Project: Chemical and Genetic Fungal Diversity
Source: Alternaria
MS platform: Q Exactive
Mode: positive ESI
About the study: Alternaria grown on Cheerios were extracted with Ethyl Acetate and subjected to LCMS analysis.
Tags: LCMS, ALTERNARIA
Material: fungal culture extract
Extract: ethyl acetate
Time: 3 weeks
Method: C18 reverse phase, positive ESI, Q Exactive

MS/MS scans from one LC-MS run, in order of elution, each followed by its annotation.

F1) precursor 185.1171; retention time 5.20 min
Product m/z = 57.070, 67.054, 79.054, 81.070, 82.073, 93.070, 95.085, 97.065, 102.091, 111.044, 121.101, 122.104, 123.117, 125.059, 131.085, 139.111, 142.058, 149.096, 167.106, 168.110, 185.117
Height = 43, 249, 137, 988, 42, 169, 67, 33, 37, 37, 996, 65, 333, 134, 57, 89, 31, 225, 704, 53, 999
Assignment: C10H17O3+; most likely C10H16O3 as [M+H]+. No structure assigned.
Fragment ions: 57.070 C4H9+; 67.054 C5H7+; 79.054 C6H7+; 81.070 C6H9+; 93.070 C7H9+ (loss of C3H8O3); 95.085 C7H11+ (loss of C3H6O3); 121.101 C9H13+ (loss of CH2O2 + H2O); 123.117 C9H15+ (loss of CH2O3); 125.059 C7H9O2+ (loss of C3H8O); 131.085 C10H11+ (loss of 3 H2O); 139.111 C9H15O+ (loss of CH2O2); 149.096 C10H13O+ (loss of 2 H2O); 167.106 C10H15O2+ (loss of H2O); 185.117 C10H17O3+ (precursor)

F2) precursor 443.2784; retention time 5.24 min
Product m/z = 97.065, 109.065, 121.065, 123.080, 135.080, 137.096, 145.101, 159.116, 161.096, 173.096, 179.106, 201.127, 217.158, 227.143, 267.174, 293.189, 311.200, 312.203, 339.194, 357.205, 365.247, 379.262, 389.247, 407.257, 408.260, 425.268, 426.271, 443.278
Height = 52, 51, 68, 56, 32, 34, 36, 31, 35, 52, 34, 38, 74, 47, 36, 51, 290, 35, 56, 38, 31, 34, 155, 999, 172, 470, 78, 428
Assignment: The ion is C27H39O5+.
Fragment ions: 97.065 C6H9O+; 109.065 C7H9O+; 121.065 C8H9O+; 123.080 C8H11O+; 173.096 C12H13O+; 217.158 C15H21O+; 227.143 C16H19O+; 293.189 C21H25O+; 311.200 C21H27O2+; 339.194 C22H27O3+; 389.247 C27H33O2+ (loss of 3 H2O); 407.257 C27H35O3+ (loss of 2 H2O); 425.268 C27H37O4+ (loss of H2O); 443.278 C27H39O5+ (precursor)

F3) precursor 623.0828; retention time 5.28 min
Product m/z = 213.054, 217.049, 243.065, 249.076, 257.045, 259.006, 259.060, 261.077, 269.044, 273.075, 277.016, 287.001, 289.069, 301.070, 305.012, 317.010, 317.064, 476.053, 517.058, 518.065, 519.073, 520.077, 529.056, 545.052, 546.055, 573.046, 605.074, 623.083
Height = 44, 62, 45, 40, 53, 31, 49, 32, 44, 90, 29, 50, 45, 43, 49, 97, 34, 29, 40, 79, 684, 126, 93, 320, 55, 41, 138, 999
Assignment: Unassigned.

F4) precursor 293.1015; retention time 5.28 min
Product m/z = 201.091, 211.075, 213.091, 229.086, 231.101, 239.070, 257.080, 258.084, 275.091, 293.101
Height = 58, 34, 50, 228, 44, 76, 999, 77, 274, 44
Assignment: Putatively Altenuene (C15H16O6, [M+H]+): COc1cc(O)c2c(c1)C1=CC(O)C(O)CC1(C)OC2=O.
Fragment ions: 201.091 C13H13O2+ (loss of C2H4O4); 211.075 C14H11O2+ (loss of CH6O4); 213.091 C14H13O2+ (loss of CH4O4); 229.086 C14H13O3+ (loss of CH2O2 + H2O); 231.101 C14H15O3+ (loss of CH2O3); 239.070 C15H11O3+ (loss of 3 H2O); 257.080 C15H13O4+ (loss of 2 H2O); 275.091 C15H15O5+ (loss of H2O); 293.101 C15H17O6+ (precursor)

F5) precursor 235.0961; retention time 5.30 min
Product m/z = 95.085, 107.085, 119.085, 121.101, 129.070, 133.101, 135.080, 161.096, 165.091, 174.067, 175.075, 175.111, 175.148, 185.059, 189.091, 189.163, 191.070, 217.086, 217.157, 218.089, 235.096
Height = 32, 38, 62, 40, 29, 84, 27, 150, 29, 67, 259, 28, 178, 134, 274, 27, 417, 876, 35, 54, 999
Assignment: C13H15O4+; most likely C13H14O4 as [M+H]+. No structure assigned.
Fragment ions: 107.085 C8H11+; 119.085 C9H11+; 121.101 C9H13+; 133.101 C10H13+; 161.096 C11H13O+ (loss of C2H2O3); 175.075 C11H11O2+ (loss of C2H4O2); 185.059 C12H9O2+ (loss of CH6O2); 189.091 C12H13O2+ (loss of CH2O2); 191.070 C11H11O3+ (loss of C2H4O); 217.086 C13H13O3+ (loss of H2O); 235.096 C13H15O4+ (precursor)

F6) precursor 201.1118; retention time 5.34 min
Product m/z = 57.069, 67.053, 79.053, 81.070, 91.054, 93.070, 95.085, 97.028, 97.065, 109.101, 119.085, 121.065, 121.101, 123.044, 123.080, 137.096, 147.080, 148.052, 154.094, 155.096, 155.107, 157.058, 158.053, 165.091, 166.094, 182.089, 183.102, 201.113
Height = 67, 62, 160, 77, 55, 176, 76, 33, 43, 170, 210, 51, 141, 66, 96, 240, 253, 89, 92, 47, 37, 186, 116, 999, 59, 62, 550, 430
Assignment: The ion is C10H17O4+.
Fragment ions: 57.069 C4H9+; 67.053 C5H7+; 79.053 C6H7+; 81.070 C6H9+; 91.054 C7H7+; 93.070 C7H9+; 95.085 C7H11+; 97.065 C6H9O+; 109.101 C8H13+ (loss of C2H4O4); 119.085 C9H11+ (loss of CH6O4); 121.065 C8H9O+ (loss of C2H8O3); 121.101 C9H13+ (loss of CH4O4); 123.044 C7H7O2+ (loss of C3H10O2); 123.080 C8H11O+ (loss of C2H6O3); 137.096 C9H13O+ (loss of CH2O2 + H2O); 147.080 C10H11O+ (loss of 3 H2O); 165.091 C10H13O2+ (loss of 2 H2O); 183.102 C10H15O3+ (loss of H2O); 201.113 C10H17O4+ (precursor)

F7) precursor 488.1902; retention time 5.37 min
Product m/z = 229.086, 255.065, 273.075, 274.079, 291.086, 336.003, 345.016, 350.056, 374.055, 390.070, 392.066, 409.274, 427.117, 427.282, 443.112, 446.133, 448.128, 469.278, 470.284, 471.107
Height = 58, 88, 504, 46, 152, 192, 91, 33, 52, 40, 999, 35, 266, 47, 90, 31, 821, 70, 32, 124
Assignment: Not annotated.

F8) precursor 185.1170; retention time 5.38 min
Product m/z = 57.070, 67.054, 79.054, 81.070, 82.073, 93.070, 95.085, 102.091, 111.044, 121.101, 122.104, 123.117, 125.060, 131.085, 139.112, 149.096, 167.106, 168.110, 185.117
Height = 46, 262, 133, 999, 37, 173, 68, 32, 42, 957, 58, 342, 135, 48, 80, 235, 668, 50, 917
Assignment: C10H17O3+; most likely C10H16O3 as [M+H]+. No structure assigned.
Fragment ions: 57.070 C4H9+; 67.054 C5H7+; 79.054 C6H7+; 81.070 C6H9+; 93.070 C7H9+ (loss of C3H8O3); 95.085 C7H11+ (loss of C3H6O3); 111.044 C6H7O2+ (loss of C4H10O); 121.101 C9H13+ (loss of CH2O2 + H2O); 123.117 C9H15+ (loss of CH2O3); 125.060 C7H9O2+ (loss of C3H8O); 131.085 C10H11+ (loss of 3 H2O); 139.112 C9H15O+ (loss of CH2O2); 149.096 C10H13O+ (loss of 2 H2O); 167.106 C10H15O2+ (loss of H2O); 185.117 C10H17O3+ (precursor)
